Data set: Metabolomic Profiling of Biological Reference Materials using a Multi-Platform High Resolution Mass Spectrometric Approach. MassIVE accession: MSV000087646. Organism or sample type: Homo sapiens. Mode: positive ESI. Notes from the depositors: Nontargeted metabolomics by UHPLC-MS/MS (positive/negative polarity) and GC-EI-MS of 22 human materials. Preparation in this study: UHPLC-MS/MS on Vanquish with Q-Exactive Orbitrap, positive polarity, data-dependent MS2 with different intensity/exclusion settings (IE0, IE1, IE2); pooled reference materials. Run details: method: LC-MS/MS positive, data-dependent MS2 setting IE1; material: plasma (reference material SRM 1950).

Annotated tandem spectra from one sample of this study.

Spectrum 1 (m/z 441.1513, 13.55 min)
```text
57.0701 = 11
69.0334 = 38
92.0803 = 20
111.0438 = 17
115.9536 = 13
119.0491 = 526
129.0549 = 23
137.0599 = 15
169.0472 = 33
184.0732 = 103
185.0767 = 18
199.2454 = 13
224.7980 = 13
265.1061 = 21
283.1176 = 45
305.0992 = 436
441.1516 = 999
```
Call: C22H26NaO8+; most likely C22H26O8 as [M+Na]+. No structure assigned. Likely class: Benzene and substituted derivatives.
Peak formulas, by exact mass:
  m/z 69.0334 C4H5O+
  m/z 119.0491 C8H7O+
  m/z 129.0549 C6H9O3+
  m/z 169.0472 C6H10NaO4+
  m/z 184.0732 C9H12O4+•
  m/z 283.1176 C14H19O6+
  m/z 305.0992 C14H18NaO6+
  m/z 441.1516 C22H26NaO8+ precursor

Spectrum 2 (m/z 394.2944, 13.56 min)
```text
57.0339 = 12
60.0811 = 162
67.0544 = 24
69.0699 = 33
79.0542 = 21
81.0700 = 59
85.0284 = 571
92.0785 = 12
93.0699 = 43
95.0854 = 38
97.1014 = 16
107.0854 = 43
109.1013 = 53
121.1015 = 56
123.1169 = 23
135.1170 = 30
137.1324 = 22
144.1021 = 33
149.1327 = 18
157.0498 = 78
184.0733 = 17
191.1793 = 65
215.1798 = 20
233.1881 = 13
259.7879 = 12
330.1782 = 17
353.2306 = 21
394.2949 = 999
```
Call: Composition C23H40NO4+; not identified further. Likely class: Fatty Acyls.
Peak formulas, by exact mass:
  m/z 60.0811 C3H10N+
  m/z 67.0544 C5H7+
  m/z 69.0699 C5H9+
  m/z 81.0700 C6H9+
  m/z 85.0284 C4H5O2+
  m/z 93.0699 C7H9+
  m/z 95.0854 C7H11+
  m/z 107.0854 C8H11+
  m/z 109.1013 C8H13+
  m/z 121.1015 C9H13+
  m/z 123.1169 C9H15+
  m/z 135.1170 C10H15+
  m/z 144.1021 C7H14NO2+
  m/z 157.0498 C7H9O4+
  m/z 191.1793 C14H23+
  m/z 394.2949 C23H40NO4+ precursor

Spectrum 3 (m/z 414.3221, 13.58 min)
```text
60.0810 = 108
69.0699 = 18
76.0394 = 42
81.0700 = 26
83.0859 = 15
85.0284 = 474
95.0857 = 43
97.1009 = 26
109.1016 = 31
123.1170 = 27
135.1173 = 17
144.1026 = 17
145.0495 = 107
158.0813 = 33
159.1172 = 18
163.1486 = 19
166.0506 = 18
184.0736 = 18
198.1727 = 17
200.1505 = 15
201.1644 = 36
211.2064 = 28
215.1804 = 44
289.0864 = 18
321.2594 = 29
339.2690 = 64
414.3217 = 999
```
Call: Level 3: CAR 16:1;O | C23H43NO5 | [M+H]+.
Peak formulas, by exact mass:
  m/z 60.0810 C3H10N+
  m/z 76.0394 C2H6NO2+
  m/z 81.0700 C6H9+
  m/z 85.0284 C4H5O2+
  m/z 95.0857 C7H11+
  m/z 97.1009 C7H13+
  m/z 109.1016 C8H13+
  m/z 123.1170 C9H15+
  m/z 145.0495 C6H9O4+
  m/z 158.0813 C7H12NO3+
  m/z 163.1486 C12H19+
  m/z 201.1644 C15H21+
  m/z 211.2064 C14H27O+
  m/z 414.3217 C23H44NO5+ precursor

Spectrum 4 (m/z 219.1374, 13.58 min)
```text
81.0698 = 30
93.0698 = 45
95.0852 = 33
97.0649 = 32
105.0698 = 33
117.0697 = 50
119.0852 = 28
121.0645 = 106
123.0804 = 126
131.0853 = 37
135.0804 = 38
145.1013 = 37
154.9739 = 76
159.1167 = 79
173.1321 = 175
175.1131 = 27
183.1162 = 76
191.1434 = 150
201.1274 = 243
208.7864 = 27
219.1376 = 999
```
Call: Composition C14H19O2+; not identified further.
Peak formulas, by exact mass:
  m/z 81.0698 C6H9+
  m/z 93.0698 C7H9+
  m/z 95.0852 C7H11+
  m/z 97.0649 C6H9O+
  m/z 105.0698 C8H9+
  m/z 117.0697 C9H9+
  m/z 119.0852 C9H11+
  m/z 121.0645 C8H9O+ (loss of C6H10O)
  m/z 123.0804 C8H11O+ (loss of C6H8O)
  m/z 131.0853 C10H11+ (loss of C4H8O2)
  m/z 135.0804 C9H11O+ (loss of C5H8O)
  m/z 145.1013 C11H13+ (loss of C3H6O2)
  m/z 159.1167 C12H15+ (loss of C2H4O2)
  m/z 173.1321 C13H17+ (loss of CH2O2)
  m/z 183.1162 C14H15+ (loss of 2 H2O)
  m/z 191.1434 C13H19O+ (loss of CO)
  m/z 201.1274 C14H17O+ (loss of H2O)
  m/z 219.1376 C14H19O2+ precursor

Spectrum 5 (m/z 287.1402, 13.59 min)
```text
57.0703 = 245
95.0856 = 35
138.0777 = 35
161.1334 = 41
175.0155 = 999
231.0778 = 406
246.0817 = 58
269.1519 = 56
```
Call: C14H24O4P+; most likely C14H23O4P as [M+H]+. No structure assigned.
Candidates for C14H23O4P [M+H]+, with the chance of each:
  (2,4-ditert-butylphenyl) dihydrogen phosphate, CC(C)(C)c1ccc(OP(=O)(O)O)c(C(C)(C)C)c1: 0.30
  (3,5-ditert-butylphenyl) dihydrogen phosphate, CC(C)(C)c1cc(OP(=O)(O)O)cc(C(C)(C)C)c1: 0.20
  other: 0.50
Peak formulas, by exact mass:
  m/z 57.0703 C4H9+
  m/z 161.1334 C12H17+
  m/z 175.0155 C6H8O4P+
  m/z 231.0778 C10H16O4P+ (loss of C4H8)

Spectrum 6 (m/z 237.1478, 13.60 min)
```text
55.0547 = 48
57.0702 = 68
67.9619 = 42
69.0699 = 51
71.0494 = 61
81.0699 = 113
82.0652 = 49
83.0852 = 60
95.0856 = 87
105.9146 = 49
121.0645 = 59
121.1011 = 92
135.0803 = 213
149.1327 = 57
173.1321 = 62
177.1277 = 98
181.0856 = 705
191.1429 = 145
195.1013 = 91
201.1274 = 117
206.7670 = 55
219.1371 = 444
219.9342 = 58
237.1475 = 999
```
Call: Composition C14H21O3+; not identified further.
Peak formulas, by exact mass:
  m/z 55.0547 C4H7+
  m/z 57.0702 C4H9+
  m/z 69.0699 C5H9+
  m/z 71.0494 C4H7O+
  m/z 81.0699 C6H9+
  m/z 83.0852 C6H11+
  m/z 95.0856 C7H11+
  m/z 121.0645 C8H9O+
  m/z 121.1011 C9H13+
  m/z 135.0803 C9H11O+
  m/z 149.1327 C11H17+ (loss of C3H4O3)
  m/z 173.1321 C13H17+ (loss of CH2O2 + H2O)
  m/z 177.1277 C12H17O+ (loss of C2H4O2)
  m/z 181.0856 C10H13O3+ (loss of C4H8)
  m/z 191.1429 C13H19O+ (loss of CH2O2)
  m/z 195.1013 C11H15O3+ (loss of C3H6)
  m/z 201.1274 C14H17O+ (loss of 2 H2O)
  m/z 219.1371 C14H19O2+ (loss of H2O)
  m/z 237.1475 C14H21O3+ precursor

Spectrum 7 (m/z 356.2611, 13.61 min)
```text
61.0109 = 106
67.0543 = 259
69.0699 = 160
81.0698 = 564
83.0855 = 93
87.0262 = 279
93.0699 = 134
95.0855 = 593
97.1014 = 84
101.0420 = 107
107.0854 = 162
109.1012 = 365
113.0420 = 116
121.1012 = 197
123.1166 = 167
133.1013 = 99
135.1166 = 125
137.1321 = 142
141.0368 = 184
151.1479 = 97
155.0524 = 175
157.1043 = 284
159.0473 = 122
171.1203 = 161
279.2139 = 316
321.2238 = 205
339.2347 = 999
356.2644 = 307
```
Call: Formula C20H37NO2S ([M+H]+), rings plus double bonds: 3. No structure assigned.
Peak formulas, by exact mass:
  m/z 61.0109 C2H5S+
  m/z 67.0543 C5H7+
  m/z 69.0699 C5H9+
  m/z 81.0698 C6H9+
  m/z 83.0855 C6H11+
  m/z 87.0262 C4H7S+
  m/z 93.0699 C7H9+
  m/z 95.0855 C7H11+
  m/z 97.1014 C7H13+
  m/z 101.0420 C5H9S+
  m/z 107.0854 C8H11+
  m/z 109.1012 C8H13+
  m/z 113.0420 C6H9S+
  m/z 121.1012 C9H13+
  m/z 123.1166 C9H15+
  m/z 133.1013 C10H13+
  m/z 135.1166 C10H15+
  m/z 137.1321 C10H17+
  m/z 141.0368 C7H9OS+
  m/z 151.1479 C11H19+
  m/z 155.0524 C8H11OS+
  m/z 157.1043 C9H17S+
  m/z 159.0473 C7H11O2S+
  m/z 171.1203 C10H19S+
  m/z 279.2139 C18H31S+ (loss of C2H7NO2)
  m/z 321.2238 C20H33OS+ (loss of H2O + NH3)
  m/z 339.2347 C20H35O2S+ (loss of NH3)
  m/z 356.2644 C20H38NO2S+ precursor

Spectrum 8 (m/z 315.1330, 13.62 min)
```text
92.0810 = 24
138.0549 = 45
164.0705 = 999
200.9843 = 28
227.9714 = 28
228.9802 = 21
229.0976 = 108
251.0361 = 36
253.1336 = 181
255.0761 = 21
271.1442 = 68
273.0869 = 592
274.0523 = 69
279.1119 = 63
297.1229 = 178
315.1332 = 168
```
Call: C17H19N2O4+; most likely C17H18N2O4 as [M+H]+. No structure assigned.
Peak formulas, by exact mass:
  m/z 138.0549 C7H8NO2+
  m/z 164.0705 C9H10NO2+
  m/z 229.0976 C13H13N2O2+ (loss of C4H6O2)
  m/z 253.1336 C16H17N2O+ (loss of CH2O3)
  m/z 271.1442 C16H19N2O2+ (loss of CO2)
  m/z 273.0869 C14H13N2O4+ (loss of C3H6)
  m/z 279.1119 C17H15N2O2+ (loss of 2 H2O)
  m/z 297.1229 C17H17N2O3+ (loss of H2O)
  m/z 315.1332 C17H19N2O4+ precursor

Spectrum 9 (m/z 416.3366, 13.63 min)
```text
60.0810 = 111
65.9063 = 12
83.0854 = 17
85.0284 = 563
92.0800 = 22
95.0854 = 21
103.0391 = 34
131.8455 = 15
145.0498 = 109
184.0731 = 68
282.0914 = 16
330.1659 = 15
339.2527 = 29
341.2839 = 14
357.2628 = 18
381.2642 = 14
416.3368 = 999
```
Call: Level 3: CAR 16:0;O | C23H45NO5 | [M+H]+. Only the carbons, unsaturation and extra oxygens of the chain are known.
Peak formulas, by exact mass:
  m/z 60.0810 C3H10N+
  m/z 85.0284 C4H5O2+
  m/z 103.0391 C4H7O3+
  m/z 145.0498 C6H9O4+
  m/z 184.0731 C9H12O4+•
  m/z 339.2527 C20H35O4+ (loss of C3H11NO)
  m/z 416.3368 C23H46NO5+ precursor

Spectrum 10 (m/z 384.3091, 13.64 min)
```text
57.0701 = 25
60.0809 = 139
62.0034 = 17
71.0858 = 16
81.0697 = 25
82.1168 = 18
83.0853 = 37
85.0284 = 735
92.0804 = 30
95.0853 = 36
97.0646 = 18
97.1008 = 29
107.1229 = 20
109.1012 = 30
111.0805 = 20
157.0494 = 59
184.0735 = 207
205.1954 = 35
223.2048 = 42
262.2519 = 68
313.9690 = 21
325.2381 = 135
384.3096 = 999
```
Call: Level 3: CAR 15:1 | C22H41NO4 | [M+H]+.
Peak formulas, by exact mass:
  m/z 60.0809 C3H10N+
  m/z 83.0853 C6H11+
  m/z 85.0284 C4H5O2+
  m/z 95.0853 C7H11+
  m/z 109.1012 C8H13+
  m/z 157.0494 C7H9O4+
  m/z 184.0735 C9H12O4+•
  m/z 205.1954 C15H25+
  m/z 223.2048 C15H27O+
  m/z 262.2519 C18H32N+
  m/z 325.2381 C19H33O4+ (loss of C3H9N)
  m/z 384.3096 C22H42NO4+ precursor

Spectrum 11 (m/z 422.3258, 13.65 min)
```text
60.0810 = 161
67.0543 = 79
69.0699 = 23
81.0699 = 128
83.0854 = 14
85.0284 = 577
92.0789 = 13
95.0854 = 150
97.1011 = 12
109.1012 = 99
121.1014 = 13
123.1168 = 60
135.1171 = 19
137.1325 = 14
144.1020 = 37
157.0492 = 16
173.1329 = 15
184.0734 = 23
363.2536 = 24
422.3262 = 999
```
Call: Level 3: CAR 18:3 | C25H43NO4 | [M+H]+. The chain is known only by its carbons and double bonds.
Peak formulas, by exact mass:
  m/z 60.0810 C3H10N+
  m/z 67.0543 C5H7+
  m/z 69.0699 C5H9+
  m/z 81.0699 C6H9+
  m/z 85.0284 C4H5O2+
  m/z 95.0854 C7H11+
  m/z 109.1012 C8H13+
  m/z 123.1168 C9H15+
  m/z 144.1020 C7H14NO2+
  m/z 363.2536 C22H35O4+ (loss of C3H9N)
  m/z 422.3262 C25H44NO4+ precursor

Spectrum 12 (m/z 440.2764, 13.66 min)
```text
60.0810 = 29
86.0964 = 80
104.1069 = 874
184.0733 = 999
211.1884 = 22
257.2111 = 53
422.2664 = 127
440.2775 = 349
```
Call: Level 3: LPC 12:0 | C20H42NO7P | [M+H]+.
Peak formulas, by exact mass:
  m/z 86.0964 C5H12N+
  m/z 104.1069 C5H14NO+
  m/z 184.0733 C5H15NO4P+
  m/z 257.2111 C15H29O3+
  m/z 422.2664 C20H41NO6P+ (loss of H2O)
  m/z 440.2775 C20H43NO7P+ precursor

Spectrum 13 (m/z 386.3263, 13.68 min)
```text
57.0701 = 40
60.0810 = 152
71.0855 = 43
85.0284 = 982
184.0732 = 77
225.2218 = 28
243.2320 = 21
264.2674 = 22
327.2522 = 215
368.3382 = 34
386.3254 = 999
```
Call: Lipid: CAR 15:0 (C22H43NO4, [M+H]+).
Peak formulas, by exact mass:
  m/z 57.0701 C4H9+
  m/z 60.0810 C3H10N+
  m/z 71.0855 C5H11+
  m/z 85.0284 C4H5O2+
  m/z 327.2522 C19H35O4+ (loss of C3H9N)
  m/z 386.3254 C22H44NO4+ precursor

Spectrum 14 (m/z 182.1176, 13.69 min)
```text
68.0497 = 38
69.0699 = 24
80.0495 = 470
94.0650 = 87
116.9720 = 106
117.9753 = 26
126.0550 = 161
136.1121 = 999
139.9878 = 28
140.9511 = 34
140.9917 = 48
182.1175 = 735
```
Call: C10H16NO2+; most likely C10H15NO2 as [M+H]+. No structure assigned.
Candidates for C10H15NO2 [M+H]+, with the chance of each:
  4-methyl-2-(1h-pyrrol-1-yl)pentanoic acid, CC(C)CC(C(=O)O)n1cccc1: 0.24
  3-methyl-2-pyrrol-1-ylpentanoic acid, CCC(C)C(C(=O)O)n1cccc1: 0.06
  other: 0.70
Peak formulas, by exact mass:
  m/z 80.0495 C5H6N+
  m/z 94.0650 C6H8N+ (loss of C4H8O2)
  m/z 126.0550 C6H8NO2+ (loss of C4H8)
  m/z 136.1121 C9H14N+ (loss of CH2O2)
  m/z 182.1175 C10H16NO2+ precursor

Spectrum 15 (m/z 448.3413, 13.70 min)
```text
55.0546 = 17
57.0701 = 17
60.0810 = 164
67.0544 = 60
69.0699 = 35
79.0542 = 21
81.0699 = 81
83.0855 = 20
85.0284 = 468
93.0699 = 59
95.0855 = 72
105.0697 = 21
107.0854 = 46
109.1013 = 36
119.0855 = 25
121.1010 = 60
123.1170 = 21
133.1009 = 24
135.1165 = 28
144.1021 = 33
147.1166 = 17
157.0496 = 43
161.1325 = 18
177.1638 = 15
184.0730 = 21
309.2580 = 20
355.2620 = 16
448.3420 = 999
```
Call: Lipid CAR 20:4 (C27H45NO4, [M+H]+), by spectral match. The chain is known only by its carbons and double bonds.
Peak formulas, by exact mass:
  m/z 55.0546 C4H7+
  m/z 57.0701 C4H9+
  m/z 60.0810 C3H10N+
  m/z 67.0544 C5H7+
  m/z 69.0699 C5H9+
  m/z 79.0542 C6H7+
  m/z 81.0699 C6H9+
  m/z 83.0855 C6H11+
  m/z 85.0284 C4H5O2+
  m/z 93.0699 C7H9+
  m/z 95.0855 C7H11+
  m/z 105.0697 C8H9+
  m/z 107.0854 C8H11+
  m/z 109.1013 C8H13+
  m/z 119.0855 C9H11+
  m/z 121.1010 C9H13+
  m/z 123.1170 C9H15+
  m/z 133.1009 C10H13+
  m/z 135.1165 C10H15+
  m/z 144.1021 C7H14NO2+
  m/z 147.1166 C11H15+
  m/z 157.0496 C7H9O4+
  m/z 161.1325 C12H17+
  m/z 177.1638 C13H21+
  m/z 448.3420 C27H46NO4+ precursor

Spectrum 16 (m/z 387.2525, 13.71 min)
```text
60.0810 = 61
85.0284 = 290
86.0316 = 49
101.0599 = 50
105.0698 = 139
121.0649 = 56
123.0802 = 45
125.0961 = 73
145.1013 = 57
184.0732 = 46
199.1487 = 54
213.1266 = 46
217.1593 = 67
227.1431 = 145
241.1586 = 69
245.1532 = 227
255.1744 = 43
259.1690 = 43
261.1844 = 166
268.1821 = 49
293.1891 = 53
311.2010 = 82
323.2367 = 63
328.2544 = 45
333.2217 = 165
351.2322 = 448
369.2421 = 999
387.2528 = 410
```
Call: Composition C24H35O4+; not identified further.
Peak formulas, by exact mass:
  m/z 85.0284 C4H5O2+
  m/z 101.0599 C5H9O2+
  m/z 105.0698 C8H9+
  m/z 121.0649 C8H9O+
  m/z 123.0802 C8H11O+
  m/z 125.0961 C8H13O+
  m/z 145.1013 C11H13+
  m/z 199.1487 C15H19+
  m/z 213.1266 C15H17O+
  m/z 217.1593 C15H21O+
  m/z 227.1431 C16H19O+
  m/z 241.1586 C17H21O+
  m/z 245.1532 C16H21O2+
  m/z 255.1744 C18H23O+
  m/z 259.1690 C17H23O2+
  m/z 261.1844 C17H25O2+
  m/z 293.1891 C21H25O+ (loss of C3H10O3)
  m/z 311.2010 C21H27O2+ (loss of C3H8O2)
  m/z 323.2367 C23H31O+ (loss of CH2O2 + H2O)
  m/z 333.2217 C24H29O+ (loss of 3 H2O)
  m/z 351.2322 C24H31O2+ (loss of 2 H2O)
  m/z 369.2421 C24H33O3+ (loss of H2O)
  m/z 387.2528 C24H35O4+ precursor

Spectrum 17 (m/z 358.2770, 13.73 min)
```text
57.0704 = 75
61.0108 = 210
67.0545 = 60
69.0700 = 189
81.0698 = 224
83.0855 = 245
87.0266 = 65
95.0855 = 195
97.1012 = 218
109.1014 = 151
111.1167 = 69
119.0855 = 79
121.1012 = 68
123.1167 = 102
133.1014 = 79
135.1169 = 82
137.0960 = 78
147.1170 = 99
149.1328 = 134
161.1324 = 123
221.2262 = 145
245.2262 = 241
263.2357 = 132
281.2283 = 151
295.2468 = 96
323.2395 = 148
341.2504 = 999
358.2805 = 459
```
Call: Level 4: C20H39NO2S | [M+H]+.
Peak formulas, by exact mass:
  m/z 57.0704 C4H9+
  m/z 61.0108 C2H5S+
  m/z 67.0545 C5H7+
  m/z 69.0700 C5H9+
  m/z 81.0698 C6H9+
  m/z 83.0855 C6H11+
  m/z 87.0266 C4H7S+
  m/z 95.0855 C7H11+
  m/z 97.1012 C7H13+
  m/z 109.1014 C8H13+
  m/z 111.1167 C8H15+
  m/z 119.0855 C9H11+
  m/z 121.1012 C9H13+
  m/z 123.1167 C9H15+
  m/z 133.1014 C10H13+
  m/z 135.1169 C10H15+
  m/z 137.0960 C9H13O+
  m/z 147.1170 C11H15+
  m/z 149.1328 C11H17+
  m/z 161.1324 C12H17+
  m/z 221.2262 C16H29+
  m/z 245.2262 C18H29+
  m/z 323.2395 C20H35OS+ (loss of H2O + NH3)
  m/z 341.2504 C20H37O2S+ (loss of NH3)
  m/z 358.2805 C20H40NO2S+ precursor

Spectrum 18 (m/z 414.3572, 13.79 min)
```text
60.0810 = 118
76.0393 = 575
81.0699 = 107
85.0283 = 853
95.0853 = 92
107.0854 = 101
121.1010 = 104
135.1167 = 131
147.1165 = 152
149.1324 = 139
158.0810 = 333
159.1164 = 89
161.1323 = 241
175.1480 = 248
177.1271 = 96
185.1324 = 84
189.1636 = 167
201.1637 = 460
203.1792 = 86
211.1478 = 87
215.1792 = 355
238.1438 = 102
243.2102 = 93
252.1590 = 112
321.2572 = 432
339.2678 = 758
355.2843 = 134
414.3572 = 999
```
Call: acylcarnitine; CAR 17:0; C24H47NO4; [M+H]+.
Peak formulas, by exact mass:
  m/z 60.0810 C3H10N+
  m/z 76.0393 C2H6NO2+
  m/z 81.0699 C6H9+
  m/z 85.0283 C4H5O2+
  m/z 95.0853 C7H11+
  m/z 107.0854 C8H11+
  m/z 121.1010 C9H13+
  m/z 135.1167 C10H15+
  m/z 147.1165 C11H15+
  m/z 149.1324 C11H17+
  m/z 158.0810 C7H12NO3+
  m/z 159.1164 C12H15+
  m/z 161.1323 C12H17+
  m/z 175.1480 C13H19+
  m/z 177.1271 C12H17O+
  m/z 185.1324 C14H17+
  m/z 189.1636 C14H21+
  m/z 201.1637 C15H21+
  m/z 203.1792 C15H23+
  m/z 211.1478 C16H19+
  m/z 215.1792 C16H23+
  m/z 355.2843 C21H39O4+ (loss of C3H9N)
  m/z 414.3572 C24H48NO4+ precursor

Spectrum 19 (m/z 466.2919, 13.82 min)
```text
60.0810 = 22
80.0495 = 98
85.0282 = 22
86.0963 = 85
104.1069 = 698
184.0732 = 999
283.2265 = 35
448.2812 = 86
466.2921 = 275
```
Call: LPC 14:1, C22H44NO7P, [M+H]+; lysophosphatidylcholine by its class-specific fragments.
Peak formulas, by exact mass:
  m/z 80.0495 C5H6N+
  m/z 86.0963 C5H12N+
  m/z 104.1069 C5H14NO+
  m/z 184.0732 C5H15NO4P+
  m/z 448.2812 C22H43NO6P+ (loss of H2O)
  m/z 466.2921 C22H45NO7P+ precursor

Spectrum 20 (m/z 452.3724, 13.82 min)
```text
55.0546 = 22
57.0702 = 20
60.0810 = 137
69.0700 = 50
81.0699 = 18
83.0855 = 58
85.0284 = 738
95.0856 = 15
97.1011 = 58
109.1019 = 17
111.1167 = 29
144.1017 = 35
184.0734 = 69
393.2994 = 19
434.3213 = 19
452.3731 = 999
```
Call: CAR 20:2, C27H49NO4, [M+H]+; acylcarnitine by its class-specific fragments.
Peak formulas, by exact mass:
  m/z 60.0810 C3H10N+
  m/z 69.0700 C5H9+
  m/z 83.0855 C6H11+
  m/z 85.0284 C4H5O2+
  m/z 97.1011 C7H13+
  m/z 144.1017 C7H14NO2+
  m/z 452.3731 C27H50NO4+ precursor

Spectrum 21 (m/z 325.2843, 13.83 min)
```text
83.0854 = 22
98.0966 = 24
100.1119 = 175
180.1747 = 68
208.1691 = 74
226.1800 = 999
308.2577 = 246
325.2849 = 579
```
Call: Composition C19H37N2O2+; not identified further.
Peak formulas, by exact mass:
  m/z 100.1119 C6H14N+
  m/z 180.1747 C12H22N+
  m/z 208.1691 C13H22NO+
  m/z 226.1800 C13H24NO2+ (loss of C6H13N)
  m/z 308.2577 C19H34NO2+ (loss of NH3)
  m/z 325.2849 C19H37N2O2+ precursor

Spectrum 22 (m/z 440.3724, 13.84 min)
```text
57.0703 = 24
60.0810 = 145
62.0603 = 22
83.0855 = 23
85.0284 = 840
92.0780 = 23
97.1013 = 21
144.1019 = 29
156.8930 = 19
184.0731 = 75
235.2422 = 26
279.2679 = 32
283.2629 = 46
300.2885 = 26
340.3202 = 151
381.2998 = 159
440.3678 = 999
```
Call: CAR 19:1, C26H49NO4, [M+H]+; acylcarnitine by its class-specific fragments. The chain is known only by its carbons and double bonds.
Peak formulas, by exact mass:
  m/z 60.0810 C3H10N+
  m/z 85.0284 C4H5O2+
  m/z 283.2629 C18H35O2+
  m/z 340.3202 C21H42NO2+
  m/z 381.2998 C23H41O4+ (loss of C3H9N)
